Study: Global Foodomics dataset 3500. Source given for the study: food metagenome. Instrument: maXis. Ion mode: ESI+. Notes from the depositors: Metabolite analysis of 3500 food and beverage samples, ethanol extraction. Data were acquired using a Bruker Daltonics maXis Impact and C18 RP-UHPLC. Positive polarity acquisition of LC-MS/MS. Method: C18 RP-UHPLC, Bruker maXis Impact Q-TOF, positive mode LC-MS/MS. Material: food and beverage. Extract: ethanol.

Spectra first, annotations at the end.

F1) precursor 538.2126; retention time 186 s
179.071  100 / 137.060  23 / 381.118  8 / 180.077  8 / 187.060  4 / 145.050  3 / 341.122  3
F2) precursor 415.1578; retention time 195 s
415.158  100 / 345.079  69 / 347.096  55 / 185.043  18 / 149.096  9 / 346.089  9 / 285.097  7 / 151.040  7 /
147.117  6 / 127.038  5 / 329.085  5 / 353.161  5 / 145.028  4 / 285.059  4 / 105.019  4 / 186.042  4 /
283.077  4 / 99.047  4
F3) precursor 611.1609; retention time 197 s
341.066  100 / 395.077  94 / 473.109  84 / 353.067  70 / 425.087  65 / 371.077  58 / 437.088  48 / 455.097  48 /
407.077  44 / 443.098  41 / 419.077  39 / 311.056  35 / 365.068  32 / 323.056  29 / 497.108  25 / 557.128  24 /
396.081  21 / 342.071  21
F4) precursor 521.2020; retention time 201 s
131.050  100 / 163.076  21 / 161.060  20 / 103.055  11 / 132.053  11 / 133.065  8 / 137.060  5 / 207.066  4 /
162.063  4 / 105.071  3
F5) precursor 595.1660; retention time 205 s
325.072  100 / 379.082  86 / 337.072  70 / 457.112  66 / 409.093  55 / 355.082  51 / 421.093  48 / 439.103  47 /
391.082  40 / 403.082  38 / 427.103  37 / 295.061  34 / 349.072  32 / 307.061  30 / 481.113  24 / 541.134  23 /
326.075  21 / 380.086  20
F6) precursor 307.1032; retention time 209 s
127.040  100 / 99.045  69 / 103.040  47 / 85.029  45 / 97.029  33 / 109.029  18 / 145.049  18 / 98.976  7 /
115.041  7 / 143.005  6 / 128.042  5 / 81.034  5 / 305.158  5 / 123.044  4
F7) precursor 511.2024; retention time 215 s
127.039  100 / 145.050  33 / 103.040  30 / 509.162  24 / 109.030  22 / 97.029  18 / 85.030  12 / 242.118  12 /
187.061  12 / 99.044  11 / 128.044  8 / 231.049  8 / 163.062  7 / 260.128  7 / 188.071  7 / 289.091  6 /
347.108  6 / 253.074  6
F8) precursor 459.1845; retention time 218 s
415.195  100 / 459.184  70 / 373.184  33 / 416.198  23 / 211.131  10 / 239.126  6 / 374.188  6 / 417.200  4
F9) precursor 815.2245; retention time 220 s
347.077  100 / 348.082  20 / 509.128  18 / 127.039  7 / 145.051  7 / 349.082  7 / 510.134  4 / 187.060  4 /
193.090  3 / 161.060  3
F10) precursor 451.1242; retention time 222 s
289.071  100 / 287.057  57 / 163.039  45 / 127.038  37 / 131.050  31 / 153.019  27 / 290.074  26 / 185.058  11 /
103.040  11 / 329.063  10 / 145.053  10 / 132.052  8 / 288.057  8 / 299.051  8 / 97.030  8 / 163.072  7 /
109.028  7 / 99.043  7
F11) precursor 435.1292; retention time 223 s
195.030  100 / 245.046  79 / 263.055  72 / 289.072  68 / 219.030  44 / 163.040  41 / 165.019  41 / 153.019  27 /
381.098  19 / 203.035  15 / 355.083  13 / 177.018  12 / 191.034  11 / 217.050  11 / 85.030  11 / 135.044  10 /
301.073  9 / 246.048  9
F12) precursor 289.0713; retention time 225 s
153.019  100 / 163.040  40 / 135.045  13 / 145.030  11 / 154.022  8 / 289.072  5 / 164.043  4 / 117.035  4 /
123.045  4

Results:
F1 (538.2126): Likely formula C22H32O14 ([M+NH4]+, ion C22H36NO14+).
Peak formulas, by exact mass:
  137.060 C8H9O2+
  179.071 C10H11O3+
F2 (415.1578): Likely formula C17H28O10 ([M+Na]+, ion C17H28NaO10+).
Peak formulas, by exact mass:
  105.019 C3H5O4+
  127.038 C6H7O3+
  145.028 C7H6NaO2+
  147.117 C11H15+
  151.040 C8H7O3+
  185.043 C6H10NaO5+
  285.059 C10H14NaO8+
  329.085 C12H18NaO9+ (C5H10O lost)
  345.079 C12H18NaO10+ (C5H10 lost)
  347.096 C12H20NaO10+ (C5H8 lost)
  353.161 C16H26NaO7+ (CH2O3 lost)
  415.158 precursor
Possible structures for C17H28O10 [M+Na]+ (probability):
  C=CC(C)(C)OC1OC(COC(=O)CC(C)(O)CC(=O)O)C(O)C(O)C1O (in silico), p=14%
  CC(C)=CCOC1OC(COC(=O)CC(C)(O)CC(=O)O)C(O)C(O)C1O (in silico), p=3%
  something else, p=83%
F3 (611.1609): Ion formula C27H31O16+; adduct and structure open.
Peak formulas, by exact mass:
  311.056 C17H11O6+
  323.056 C18H11O6+
  341.066 C18H13O7+
  353.067 C19H13O7+
  371.077 C19H15O8+
  443.098 C22H19O10+
  473.109 C23H21O11+
  497.108 C25H21O11+
  557.128 C27H25O13+ (3 H2O lost)
F4 (521.2020): Ion formula C26H33O11+; adduct and structure open. Confidence 1.00.
Peak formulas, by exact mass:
  103.055 C8H7+
  131.050 C9H7O+
  133.065 C9H9O+
  137.060 C8H9O2+
  161.060 C10H9O2+
  163.076 C10H11O2+
F5 (595.1660): [M+H]+, C27H30O15, C1(O)C(c2c(O)c(C3OC(CO)C(O)C(O)C3O)c3oc(-c4ccc(O)cc4)cc(=O)c3c2O)OC(CO)C(O)C1O, Vicenin 2 [level 2] Ambiguous: 5,7-dihydroxy-3-(4-hydroxyphenyl)-6,8-bis[3,4,5-trihydroxy-6-(hydroxymethyl)oxan-2-yl]chromen-4-one (O=c1c(-c2ccc(O)cc2)coc2c(C3OC(CO)C(O)C(O)C3O)c(O)c(C3OC(CO)C(O)C(O)C3O)c(O)c12) fits too.
Peak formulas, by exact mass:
  295.061 C17H11O5+
  307.061 C18H11O5+
  325.072 C18H13O6+
  337.072 C19H13O6+
  355.082 C19H15O7+
  427.103 C22H19O9+
  457.112 C23H21O10+
  481.113 C25H21O10+
  541.134 C27H25O12+ (3 H2O lost)
F6 (307.1032): Ion formula C12H19O9+; adduct and structure open.
Peak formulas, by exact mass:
  81.034 C5H5O+
  85.029 C4H5O2+
  97.029 C5H5O2+
  99.045 C5H7O2+
  103.040 C4H7O3+
  109.029 C6H5O2+
  127.040 C6H7O3+
  145.049 C6H9O4+
Possible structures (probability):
  CC(O)(CC(=O)O)CC(=O)OCC1OC(O)C(O)C(O)C1O as [M+H-H2O]+, p=30%
  OCC1=CC(O)C(O)C(OC2C(CO)OC(O)C(O)C2O)O1 as [M+H-H2O]+, p=4%
  CC(=O)OCC1OC(OC2COC(=O)C2)C(O)C(O)C1O as [M+H]+ (in silico), p=4%
  something else, p=62%
F7 (511.2024): Likely formula C21H34O14 ([M+H]+, ion C21H35O14+). Class: Saccharolipids.
Peak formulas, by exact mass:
  97.029 C5H5O2+
  99.044 C5H7O2+
  103.040 C4H7O3+
  109.030 C6H5O2+
  127.039 C6H7O3+
  145.050 C6H9O4+
  187.061 C8H11O5+
  231.049 C9H11O7+
  289.091 C12H17O8+
F8 (459.1845): Likely formula C19H32O11 ([M+Na]+, ion C19H32NaO11+).
Peak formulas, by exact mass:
  211.131 C10H20NaO3+
  239.126 C11H20NaO4+
  373.184 C16H30NaO8+ (C3H2O3 lost)
  415.195 C18H32NaO9+ (CO2 lost)
  459.184 precursor
F9 (815.2245): Likely formula C35H42O22 ([M+H]+, ion C35H43O22+).
Peak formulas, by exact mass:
  127.039 C6H7O3+
  145.051 C6H9O4+
  347.077 C17H15O8+
  509.128 C23H25O13+
Possible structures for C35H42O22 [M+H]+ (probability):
  COc1cc(-c2oc3c(OC)c(O)cc(O)c3c(=O)c2OC2OC(COC(=O)CC(C)(O)CC(=O)OC3OC(CO)C(O)C(O)C3O)C(O)C(O)C2O)ccc1O, p=16%
  something else, p=84%
F10 (451.1242): Likely formula C21H22O11 ([M+H]+, ion C21H23O11+). Class: Flavonoids.
Peak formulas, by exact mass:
  97.030 C5H5O2+
  103.040 C4H7O3+
  109.028 C6H5O2+
  127.038 C6H7O3+
  131.050 C9H7O+
  153.019 C7H5O4+
  163.039 C9H7O3+
  287.057 C15H11O6+
  289.071 C15H13O6+
Possible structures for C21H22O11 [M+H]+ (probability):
  Eriodictyol-7-O-glucoside, O=C1CC(c2ccc(O)c(O)c2)Oc2cc(OC3OC(CO)C(O)C(O)C3O)cc(O)c21, p=12%
  5,7,3',5'-tetrahydroxyflavanone-7-O-glucopyranoside, O=C1CC(c2cc(O)cc(O)c2)Oc2cc(OC3OC(CO)C(O)C(O)C3O)cc(O)c21, p=3%
  something else, p=85%
F11 (435.1292): Likely formula C21H22O10 ([M+H]+, ion C21H23O10+). Class: Flavonoids. Confidence 0.97.
Peak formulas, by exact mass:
  85.030 C4H5O2+
  135.044 C8H7O2+
  153.019 C7H5O4+
  163.040 C9H7O3+
  165.019 C8H5O4+
  177.018 C9H5O4+
  191.034 C10H7O4+
  195.030 C9H7O5+
  203.035 C11H7O4+
  217.050 C12H9O4+
  219.030 C11H7O5+
  245.046 C13H9O5+
  263.055 C13H11O6+
  289.072 C15H13O6+
  301.073 C16H13O6+
  355.083 C19H15O7+ (C2H8O3 lost)
  381.098 C21H17O7+ (3 H2O lost)
F12 (289.0713): Putatively Eriodictyol (C15H12O6, [M+H]+): O=C1CC(c2ccc(O)c(O)c2)Oc2cc(O)cc(O)c21 Ambiguous: O=C1c2cc(O)cc(O)c2OCC1c1ccc(O)c(O)c1 fits too. Compound class: Phenylpropanoids and polyketides / Flavonoids. May be an in-source fragment of F10.
Peak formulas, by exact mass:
  117.035 C8H5O+
  123.045 C7H7O2+
  135.045 C8H7O2+
  145.030 C9H5O2+
  153.019 C7H5O4+
  163.040 C9H7O3+
  289.072 precursor
